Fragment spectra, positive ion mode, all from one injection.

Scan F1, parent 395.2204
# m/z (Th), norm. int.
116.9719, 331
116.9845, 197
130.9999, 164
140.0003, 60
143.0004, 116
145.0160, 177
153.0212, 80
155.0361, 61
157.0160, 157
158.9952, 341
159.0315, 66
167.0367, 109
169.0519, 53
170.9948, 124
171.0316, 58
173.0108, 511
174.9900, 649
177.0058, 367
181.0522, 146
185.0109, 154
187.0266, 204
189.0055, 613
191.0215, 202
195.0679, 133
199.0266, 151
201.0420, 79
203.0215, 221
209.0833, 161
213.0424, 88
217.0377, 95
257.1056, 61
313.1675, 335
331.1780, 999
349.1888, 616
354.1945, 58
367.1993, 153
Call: No confident match or formula. Eluted at 6.8 min.

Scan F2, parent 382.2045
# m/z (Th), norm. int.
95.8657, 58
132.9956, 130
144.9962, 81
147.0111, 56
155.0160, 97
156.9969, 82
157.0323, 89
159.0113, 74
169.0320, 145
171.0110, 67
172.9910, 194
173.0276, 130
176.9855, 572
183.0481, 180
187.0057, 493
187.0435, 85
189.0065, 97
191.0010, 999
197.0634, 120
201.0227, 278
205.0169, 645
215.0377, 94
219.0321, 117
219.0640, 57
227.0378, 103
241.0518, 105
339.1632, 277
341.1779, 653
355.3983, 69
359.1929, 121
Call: Not annotated. Eluted at 6.8 min.

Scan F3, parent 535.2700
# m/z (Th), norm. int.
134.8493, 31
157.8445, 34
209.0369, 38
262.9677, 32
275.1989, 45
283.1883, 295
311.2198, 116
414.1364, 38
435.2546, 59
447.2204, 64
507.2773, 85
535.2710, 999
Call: No annotation. Eluted at 6.8 min.

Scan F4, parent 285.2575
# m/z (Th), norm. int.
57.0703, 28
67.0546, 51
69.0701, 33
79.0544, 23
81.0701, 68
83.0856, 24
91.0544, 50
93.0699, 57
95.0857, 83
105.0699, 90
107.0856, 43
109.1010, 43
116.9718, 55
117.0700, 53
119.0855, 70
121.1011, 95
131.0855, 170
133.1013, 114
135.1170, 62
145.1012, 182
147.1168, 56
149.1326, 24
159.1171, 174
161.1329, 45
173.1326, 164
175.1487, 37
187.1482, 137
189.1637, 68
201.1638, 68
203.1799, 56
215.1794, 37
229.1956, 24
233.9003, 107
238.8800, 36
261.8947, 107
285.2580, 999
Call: Ion formula C21H33+; adduct and structure open. (p = 1.00). Eluted at 6.5 min.
Annotated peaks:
  m/z 57.0703 C4H9+
  m/z 67.0546 C5H7+
  m/z 69.0701 C5H9+
  m/z 79.0544 C6H7+
  m/z 81.0701 C6H9+
  m/z 83.0856 C6H11+
  m/z 91.0544 C7H7+
  m/z 93.0699 C7H9+
  m/z 95.0857 C7H11+
  m/z 105.0699 C8H9+
  m/z 107.0856 C8H11+
  m/z 109.1010 C8H13+
  m/z 117.0700 C9H9+
  m/z 119.0855 C9H11+
  m/z 121.1011 C9H13+
  m/z 131.0855 C10H11+
  m/z 133.1013 C10H13+
  m/z 135.1170 C10H15+
  m/z 145.1012 C11H13+
  m/z 147.1168 C11H15+
  m/z 149.1326 C11H17+
  m/z 159.1171 C12H15+
  m/z 161.1329 C12H17+
  m/z 173.1326 C13H17+
  m/z 175.1487 C13H19+
  m/z 187.1482 C14H19+
  m/z 189.1637 C14H21+
  m/z 201.1638 C15H21+
  m/z 203.1799 C15H23+
  m/z 215.1794 C16H23+
  m/z 229.1956 C17H25+
  m/z 285.2580 C21H33+ (precursor)

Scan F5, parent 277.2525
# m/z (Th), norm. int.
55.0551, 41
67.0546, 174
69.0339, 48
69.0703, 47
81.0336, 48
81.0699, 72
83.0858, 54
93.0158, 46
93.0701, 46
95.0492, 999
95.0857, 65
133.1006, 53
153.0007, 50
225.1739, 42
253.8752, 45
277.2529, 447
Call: Ion formula C19H33O+; adduct and structure open. (p = 1.00). Eluted at 6.7 min.
Annotated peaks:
  m/z 55.0551 C4H7+
  m/z 67.0546 C5H7+
  m/z 69.0339 C4H5O+
  m/z 69.0703 C5H9+
  m/z 81.0336 C5H5O+
  m/z 81.0699 C6H9+
  m/z 83.0858 C6H11+
  m/z 93.0701 C7H9+
  m/z 95.0492 C6H7O+
  m/z 95.0857 C7H11+
  m/z 133.1006 C10H13+
  m/z 277.2529 C19H33O+ (precursor)

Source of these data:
Organism: Homo sapiens
MS platform: Q Exactive
Study design: Pilot metabolomics of people with rheumatoid arthritis on a diet intervention. Feces, blood plasma and blood serum were sampled before (day -14), at start (day 0) and after (day +14) the diet.
Clinical group: rheumatoid arthritis
Treatment: Rox diet
Time: day 0 of diet
Material: feces
Data set: Pilot Data - Human Rheumatoid arthritis
